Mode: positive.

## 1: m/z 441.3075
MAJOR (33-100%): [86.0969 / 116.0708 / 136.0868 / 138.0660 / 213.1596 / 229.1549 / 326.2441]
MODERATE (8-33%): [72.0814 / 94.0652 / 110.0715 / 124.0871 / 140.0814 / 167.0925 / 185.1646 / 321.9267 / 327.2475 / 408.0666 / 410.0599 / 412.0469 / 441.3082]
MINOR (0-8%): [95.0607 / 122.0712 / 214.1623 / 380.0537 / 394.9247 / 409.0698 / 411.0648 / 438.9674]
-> Ion C22H41N4O5+, likely [M+H]+ of C22H40N4O5; structure open. Eluted at 5.3 min.
Assigned peaks: 441.3082: C22H41N4O5+ precursor | 326.2441: C17H32N3O3+ | 229.1549: C11H21N2O3+ | 213.1596: C11H21N2O2+ | 185.1646: C10H21N2O+ | 140.0814: C6H10N3O+ | 138.0660: C6H8N3O+ | 136.0868: C7H10N3+ | 124.0871: C6H10N3+ | 122.0712: C6H8N3+ | 116.0708: C5H10NO2+ | 110.0715: C5H8N3+ | 95.0607: C5H7N2+ | 94.0652: C6H8N+ | 86.0969: C5H12N+ | 72.0814: C4H10N+

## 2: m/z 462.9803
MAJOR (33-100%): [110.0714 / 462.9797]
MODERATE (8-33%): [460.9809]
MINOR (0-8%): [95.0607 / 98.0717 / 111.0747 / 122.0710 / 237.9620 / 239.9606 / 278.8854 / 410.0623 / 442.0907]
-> No annotation. Eluted at 6.0 min.

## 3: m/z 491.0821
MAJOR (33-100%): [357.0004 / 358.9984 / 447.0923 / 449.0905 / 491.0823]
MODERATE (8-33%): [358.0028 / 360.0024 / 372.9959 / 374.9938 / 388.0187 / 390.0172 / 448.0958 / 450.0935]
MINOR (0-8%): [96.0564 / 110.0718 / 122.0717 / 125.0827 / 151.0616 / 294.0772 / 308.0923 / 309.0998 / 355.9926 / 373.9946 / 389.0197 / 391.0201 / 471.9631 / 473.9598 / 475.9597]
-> Unknown. Eluted at 6.3 min.

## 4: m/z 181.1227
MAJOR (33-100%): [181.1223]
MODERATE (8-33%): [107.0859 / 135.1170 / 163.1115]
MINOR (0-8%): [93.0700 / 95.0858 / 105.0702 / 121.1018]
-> C11H16O2, [M+H]+: Dihydroactinidiolide or an isomer (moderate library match). CC1(C)CCCC2(C)OC(=O)C=C12. Class: Organoheterocyclic compounds > Benzofurans. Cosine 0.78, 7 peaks. Eluted at 7.0 min.
Assigned peaks: 181.1223: C11H17O2+ precursor | 163.1115: C11H15O+ (loss of H2O) | 135.1170: C10H15+ (loss of CH2O2) | 121.1018: C9H13+ (loss of C2H4O2) | 107.0859: C8H11+ (loss of C3H6O2) | 105.0702: C8H9+ (loss of C3H8O2) | 95.0858: C7H11+ (loss of C4H6O2) | 93.0700: C7H9+ (loss of C4H8O2)

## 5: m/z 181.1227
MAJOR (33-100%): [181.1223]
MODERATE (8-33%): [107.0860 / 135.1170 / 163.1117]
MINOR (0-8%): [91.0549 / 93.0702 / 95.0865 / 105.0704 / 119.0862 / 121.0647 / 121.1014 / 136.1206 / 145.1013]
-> Formula C11H16O2, ion [M+H]+. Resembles Dihydroactinidiolide (C1CC(C)(C)C2=CC(=O)OC2(C)C1) but not peak for peak; possibly an isomer. (Organoheterocyclic compounds > Benzofurans). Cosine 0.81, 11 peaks. Eluted at 7.1 min.
Assigned peaks: 181.1223: C11H17O2+ precursor | 163.1117: C11H15O+ (loss of H2O) | 145.1013: C11H13+ (loss of 2 H2O) | 135.1170: C10H15+ (loss of CH2O2) | 121.1014: C9H13+ (loss of C2H4O2) | 121.0647: C8H9O+ (loss of C3H8O) | 119.0862: C9H11+ (loss of C2H6O2) | 107.0860: C8H11+ (loss of C3H6O2) | 105.0704: C8H9+ (loss of C3H8O2) | 95.0865: C7H11+ (loss of C4H6O2) | 93.0702: C7H9+ (loss of C4H8O2) | 91.0549: C7H7+ (loss of C4H10O2)

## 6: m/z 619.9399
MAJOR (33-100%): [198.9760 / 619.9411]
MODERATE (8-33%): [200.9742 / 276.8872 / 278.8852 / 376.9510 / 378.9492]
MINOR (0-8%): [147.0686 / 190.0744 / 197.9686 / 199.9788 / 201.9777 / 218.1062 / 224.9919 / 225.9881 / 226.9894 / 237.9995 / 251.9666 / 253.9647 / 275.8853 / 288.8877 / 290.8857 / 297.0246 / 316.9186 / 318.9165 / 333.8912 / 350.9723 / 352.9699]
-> Ion C21H25Br3N3O4+, likely [M+H]+ of C21H24Br3N3O4; structure open. Class: Phenol ethers. Eluted at 7.2 min.
Structure candidates for C21H24Br3N3O4 [M+H]+, most likely first: COc1ccc(CC(=NO)C(=O)NCCc2cc(Br)c(OCCCN)c(Br)c2)cc1Br 47% | COc1ccc(CC(=NO)C(=O)NCCCOc2c(Br)cc(CCN)cc2Br)cc1Br 18% | none of these 35%
Assigned peaks: 619.9411: C21H25Br3N3O4+ precursor | 350.9723: C11H17Br2N2O+ | 251.9666: C10H7BrNO2+ | 225.9881: C9H9BrNO+ | 224.9919: C10H10BrO+ | 198.9760: C8H8BrO+

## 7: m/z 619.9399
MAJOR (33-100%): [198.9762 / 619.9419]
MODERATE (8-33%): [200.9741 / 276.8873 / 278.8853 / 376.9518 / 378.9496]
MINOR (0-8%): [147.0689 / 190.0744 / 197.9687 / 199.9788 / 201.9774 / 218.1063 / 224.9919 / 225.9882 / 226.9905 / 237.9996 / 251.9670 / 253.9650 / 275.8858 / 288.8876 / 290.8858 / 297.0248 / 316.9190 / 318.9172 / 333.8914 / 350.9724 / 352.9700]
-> Ion C21H25Br3N3O4+, likely [M+H]+ of C21H24Br3N3O4; structure open. Class: Phenol ethers. Eluted at 7.2 min.
Structure candidates for C21H24Br3N3O4 [M+H]+, most likely first: COc1ccc(CC(=NO)C(=O)NCCc2cc(Br)c(OCCCN)c(Br)c2)cc1Br 47% | COc1ccc(CC(=NO)C(=O)NCCCOc2c(Br)cc(CCN)cc2Br)cc1Br 18% | none of these 35%
Assigned peaks: 619.9419: C21H25Br3N3O4+ precursor | 350.9724: C11H17Br2N2O+ | 251.9670: C10H7BrNO2+ | 224.9919: C10H10BrO+ | 198.9762: C8H8BrO+

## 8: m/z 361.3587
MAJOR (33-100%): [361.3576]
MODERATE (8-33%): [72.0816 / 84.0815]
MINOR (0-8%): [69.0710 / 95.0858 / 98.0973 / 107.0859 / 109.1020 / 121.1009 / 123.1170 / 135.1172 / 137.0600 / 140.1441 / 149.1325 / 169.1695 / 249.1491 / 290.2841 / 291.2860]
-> Ion C24H45N2+, likely [M+H]+ of C24H44N2; structure open. Eluted at 8.1 min.
Assigned peaks: 361.3576: C24H45N2+ precursor | 290.2841: C20H36N+ (loss of C4H9N) | 169.1695: C10H21N2+ | 149.1325: C11H17+ | 140.1441: C9H18N+ | 135.1172: C10H15+ | 123.1170: C9H15+ | 121.1009: C9H13+ | 109.1020: C8H13+ | 107.0859: C8H11+ | 98.0973: C6H12N+ | 95.0858: C7H11+ | 84.0815: C5H10N+ | 72.0816: C4H10N+ | 69.0710: C5H9+

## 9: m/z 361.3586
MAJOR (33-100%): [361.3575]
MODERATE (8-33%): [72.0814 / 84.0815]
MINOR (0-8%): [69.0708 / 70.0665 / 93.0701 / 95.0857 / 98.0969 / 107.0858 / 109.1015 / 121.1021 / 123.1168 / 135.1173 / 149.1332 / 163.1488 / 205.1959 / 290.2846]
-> Ion C24H45N2+, likely [M+H]+ of C24H44N2; structure open. Eluted at 8.1 min.
Assigned peaks: 361.3575: C24H45N2+ precursor | 290.2846: C20H36N+ (loss of C4H9N) | 205.1959: C15H25+ | 163.1488: C12H19+ | 149.1332: C11H17+ | 135.1173: C10H15+ | 123.1168: C9H15+ | 121.1021: C9H13+ | 109.1015: C8H13+ | 107.0858: C8H11+ | 98.0969: C6H12N+ | 95.0857: C7H11+ | 93.0701: C7H9+ | 84.0815: C5H10N+ | 72.0814: C4H10N+ | 70.0665: C4H8N+ | 69.0708: C5H9+

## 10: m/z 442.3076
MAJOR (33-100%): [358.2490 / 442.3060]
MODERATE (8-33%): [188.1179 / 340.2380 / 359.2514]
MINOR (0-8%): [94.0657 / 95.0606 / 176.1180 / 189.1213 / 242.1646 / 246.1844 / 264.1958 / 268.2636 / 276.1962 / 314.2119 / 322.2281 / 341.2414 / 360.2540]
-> Ion C26H40N3O3+, likely [M+H]+ of C26H39N3O3; structure open. Eluted at 8.4 min.
Assigned peaks: 442.3060: C26H40N3O3+ precursor | 358.2490: C21H32N3O2+ (loss of C5H8O) | 340.2380: C21H30N3O+ | 322.2281: C21H28N3+ | 314.2119: C20H28NO2+ | 276.1962: C17H26NO2+ | 268.2636: C17H34NO+ | 264.1958: C16H26NO2+ | 188.1179: C11H14N3+ | 176.1180: C10H14N3+ | 95.0606: C5H7N2+

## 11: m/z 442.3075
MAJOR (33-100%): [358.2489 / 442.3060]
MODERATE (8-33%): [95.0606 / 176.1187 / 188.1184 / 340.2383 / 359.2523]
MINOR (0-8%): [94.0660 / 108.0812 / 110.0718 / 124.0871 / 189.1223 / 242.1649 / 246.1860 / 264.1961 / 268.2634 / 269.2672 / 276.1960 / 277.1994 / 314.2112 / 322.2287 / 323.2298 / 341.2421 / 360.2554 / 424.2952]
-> Ion C26H40N3O3+, likely [M+H]+ of C26H39N3O3; structure open. Eluted at 8.4 min.
Assigned peaks: 442.3060: C26H40N3O3+ precursor | 358.2489: C21H32N3O2+ (loss of C5H8O) | 340.2383: C21H30N3O+ | 322.2287: C21H28N3+ | 276.1960: C17H26NO2+ | 268.2634: C17H34NO+ | 264.1961: C16H26NO2+ | 188.1184: C11H14N3+ | 176.1187: C10H14N3+ | 95.0606: C5H7N2+

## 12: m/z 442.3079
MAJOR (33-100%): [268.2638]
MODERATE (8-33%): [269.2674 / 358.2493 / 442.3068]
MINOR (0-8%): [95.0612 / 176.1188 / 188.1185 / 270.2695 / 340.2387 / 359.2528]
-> Ion formula C26H40N3O3+; adduct and structure open. Eluted at 8.5 min.
Assigned peaks: 442.3068: C26H40N3O3+ precursor | 358.2493: C21H32N3O2+ (loss of C5H8O) | 268.2638: C17H34NO+

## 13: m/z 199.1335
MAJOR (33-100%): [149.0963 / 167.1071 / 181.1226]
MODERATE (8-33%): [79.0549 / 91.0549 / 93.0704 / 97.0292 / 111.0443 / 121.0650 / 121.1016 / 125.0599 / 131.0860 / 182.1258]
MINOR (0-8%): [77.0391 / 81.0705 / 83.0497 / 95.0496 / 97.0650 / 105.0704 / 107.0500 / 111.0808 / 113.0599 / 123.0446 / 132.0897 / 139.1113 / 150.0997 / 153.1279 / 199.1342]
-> Ion formula C11H19O3+; adduct and structure open. Eluted at 8.5 min.
Assigned peaks: 199.1342: C11H19O3+ precursor | 181.1226: C11H17O2+ (loss of H2O) | 167.1071: C10H15O2+ (loss of CH4O) | 149.0963: C10H13O+ (loss of CH6O2) | 131.0860: C10H11+ (loss of CH8O3) | 125.0599: C7H9O2+ (loss of C4H10O) | 121.1016: C9H13+ (loss of C2H6O3) | 121.0650: C8H9O+ (loss of C3H10O2) | 113.0599: C6H9O2+ (loss of C5H10O) | 111.0443: C6H7O2+ (loss of C5H12O) | 105.0704: C8H9+ (loss of C3H10O3) | 97.0650: C6H9O+ | 97.0292: C5H5O2+ | 95.0496: C6H7O+ | 93.0704: C7H9+ | 91.0549: C7H7+ | 81.0705: C6H9+ | 79.0549: C6H7+ | 77.0391: C6H5+

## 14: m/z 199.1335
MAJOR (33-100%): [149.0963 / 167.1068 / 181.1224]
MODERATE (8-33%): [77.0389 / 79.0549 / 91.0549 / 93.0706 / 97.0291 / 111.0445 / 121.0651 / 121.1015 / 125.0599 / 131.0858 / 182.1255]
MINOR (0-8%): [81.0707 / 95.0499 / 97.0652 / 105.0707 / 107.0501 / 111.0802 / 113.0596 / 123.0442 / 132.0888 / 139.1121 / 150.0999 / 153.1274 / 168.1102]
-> Ion formula C11H19O3+; adduct and structure open. Eluted at 8.5 min.
Assigned peaks: 181.1224: C11H17O2+ (loss of H2O) | 167.1068: C10H15O2+ (loss of CH4O) | 153.1274: C10H17O+ (loss of CH2O2) | 149.0963: C10H13O+ (loss of CH6O2) | 131.0858: C10H11+ (loss of CH8O3) | 125.0599: C7H9O2+ (loss of C4H10O) | 121.1015: C9H13+ (loss of C2H6O3) | 121.0651: C8H9O+ (loss of C3H10O2) | 113.0596: C6H9O2+ (loss of C5H10O) | 111.0445: C6H7O2+ (loss of C5H12O) | 105.0707: C8H9+ (loss of C3H10O3) | 97.0652: C6H9O+ | 97.0291: C5H5O2+ | 95.0499: C6H7O+ | 93.0706: C7H9+ | 91.0549: C7H7+ | 81.0707: C6H9+ | 79.0549: C6H7+ | 77.0389: C6H5+

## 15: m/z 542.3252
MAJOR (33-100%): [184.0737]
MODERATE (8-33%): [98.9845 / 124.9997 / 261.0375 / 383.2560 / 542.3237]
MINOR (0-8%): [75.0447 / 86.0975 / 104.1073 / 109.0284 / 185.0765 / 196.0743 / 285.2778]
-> [M+H]+ of LPC 20:5, C28H48NO7P (rule-based lipid annotation). The chain is known only by its carbons and double bonds. Eluted at 8.8 min.
Assigned peaks: 542.3237: C28H49NO7P+ precursor | 285.2778: C18H37O2+ | 196.0743: C6H15NO4P+ | 184.0737: C5H15NO4P+ | 124.9997: C2H6O4P+ | 98.9845: H4O4P+ | 86.0975: C5H12N+

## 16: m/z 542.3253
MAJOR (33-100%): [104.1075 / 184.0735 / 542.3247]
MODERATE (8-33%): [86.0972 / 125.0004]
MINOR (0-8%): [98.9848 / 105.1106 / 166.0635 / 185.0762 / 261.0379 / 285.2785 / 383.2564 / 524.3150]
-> Lipid: LPC 20:5 (C28H48NO7P, [M+H]+). Eluted at 8.9 min.
Assigned peaks: 542.3247: C28H49NO7P+ precursor | 184.0735: C5H15NO4P+ | 125.0004: C2H6O4P+ | 104.1075: C5H14NO+ | 98.9848: H4O4P+ | 86.0972: C5H12N+

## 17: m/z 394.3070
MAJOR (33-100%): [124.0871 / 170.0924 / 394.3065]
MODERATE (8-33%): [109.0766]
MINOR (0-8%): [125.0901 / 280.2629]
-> Ion C22H40N3O3+, likely [M+H]+ of C22H39N3O3; structure open. Class: Carboxylic acids and derivatives. Eluted at 8.9 min.
Structure candidates for C22H39N3O3 [M+H]+, most likely first: CCCCCCCCCCCCCCC(=O)NC(Cc1cncn1C)C(=O)O (in silico) 19% | none of these 81%
Assigned peaks: 394.3065: C22H40N3O3+ precursor | 280.2629: C18H34NO+ | 170.0924: C7H12N3O2+ | 124.0871: C6H10N3+ | 109.0766: C6H9N2+

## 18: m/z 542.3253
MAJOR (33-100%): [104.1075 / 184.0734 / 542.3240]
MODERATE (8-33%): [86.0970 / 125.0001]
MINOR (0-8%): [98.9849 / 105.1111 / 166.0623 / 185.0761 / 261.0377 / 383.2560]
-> Fragments are those of a lysophosphatidylcholine. Mass fits LPC 20:5, C28H48NO7P, as [M+H]+. Eluted at 8.9 min.
Assigned peaks: 542.3240: C28H49NO7P+ precursor | 184.0734: C5H15NO4P+ | 125.0001: C2H6O4P+ | 104.1075: C5H14NO+ | 98.9849: H4O4P+ | 86.0970: C5H12N+

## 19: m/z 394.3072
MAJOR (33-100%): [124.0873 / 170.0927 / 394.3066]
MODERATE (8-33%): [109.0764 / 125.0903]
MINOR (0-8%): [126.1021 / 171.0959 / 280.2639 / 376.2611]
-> Ion C22H40N3O3+, likely [M+H]+ of C22H39N3O3; structure open. Class: Carboxylic acids and derivatives. Eluted at 8.9 min.
Structure candidates for C22H39N3O3 [M+H]+, most likely first: CCCCCCCCCCCCCCC(=O)NC(Cc1cncn1C)C(=O)O (in silico) 19% | none of these 81%
Assigned peaks: 394.3066: C22H40N3O3+ precursor | 280.2639: C18H34NO+ | 170.0927: C7H12N3O2+ | 124.0873: C6H10N3+ | 109.0764: C6H9N2+

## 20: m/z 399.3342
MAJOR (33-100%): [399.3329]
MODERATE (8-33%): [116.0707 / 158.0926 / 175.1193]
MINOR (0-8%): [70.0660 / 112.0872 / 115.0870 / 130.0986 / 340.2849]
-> Ion C21H43N4O3+, likely [M+H]+ of C21H42N4O3; structure open. Class: Carboxylic acids and derivatives. Eluted at 8.9 min.
Assigned peaks: 399.3329: C21H43N4O3+ precursor | 340.2849: C20H38NO3+ (loss of CH5N3) | 175.1193: C6H15N4O2+ | 158.0926: C6H12N3O2+ | 130.0986: C5H12N3O+ | 116.0707: C5H10NO2+ | 115.0870: C5H11N2O+ | 112.0872: C5H10N3+ | 70.0660: C4H8N+

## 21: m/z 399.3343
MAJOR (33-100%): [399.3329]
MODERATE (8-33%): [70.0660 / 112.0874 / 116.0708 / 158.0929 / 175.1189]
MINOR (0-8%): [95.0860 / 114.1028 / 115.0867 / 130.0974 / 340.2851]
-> Ion C21H43N4O3+, likely [M+H]+ of C21H42N4O3; structure open. Class: Carboxylic acids and derivatives. Eluted at 8.9 min.
Assigned peaks: 399.3329: C21H43N4O3+ precursor | 340.2851: C20H38NO3+ (loss of CH5N3) | 175.1189: C6H15N4O2+ | 158.0929: C6H12N3O2+ | 130.0974: C5H12N3O+ | 116.0708: C5H10NO2+ | 115.0867: C5H11N2O+ | 114.1028: C5H12N3+ | 112.0874: C5H10N3+ | 95.0860: C7H11+ | 70.0660: C4H8N+

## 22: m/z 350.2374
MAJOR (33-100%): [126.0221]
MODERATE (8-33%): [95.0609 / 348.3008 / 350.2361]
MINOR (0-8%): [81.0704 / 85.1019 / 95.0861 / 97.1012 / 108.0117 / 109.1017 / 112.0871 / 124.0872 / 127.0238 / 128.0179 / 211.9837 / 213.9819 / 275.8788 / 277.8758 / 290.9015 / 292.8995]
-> Ion C17H36NO4S+, likely [M+H]+ of C17H35NO4S; structure open. Class: Fatty Acyls. Eluted at 9.0 min.
Structure candidates for C17H35NO4S [M+H]+, most likely first: 2-(pentadecanoylamino)ethanesulfonic acid, CCCCCCCCCCCCCCC(=O)NCCS(=O)(=O)O (in silico) 11% | none of these 89%
Assigned peaks: 350.2361: C17H36NO4S+ precursor | 128.0179: C5H6NOS+ | 126.0221: C2H8NO3S+ | 95.0861: C7H11+

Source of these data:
Sample origin: Pseudoceratina (sponge)
Sample metadata: material: frozen sponge tissue; method: C18 reversed phase, positive ESI, Bruker ImpactII Qq-TOF; extract: dichloromethane-methanol (1:1)
Project: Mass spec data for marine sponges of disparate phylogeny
Tags: Marine sponge, Natural products
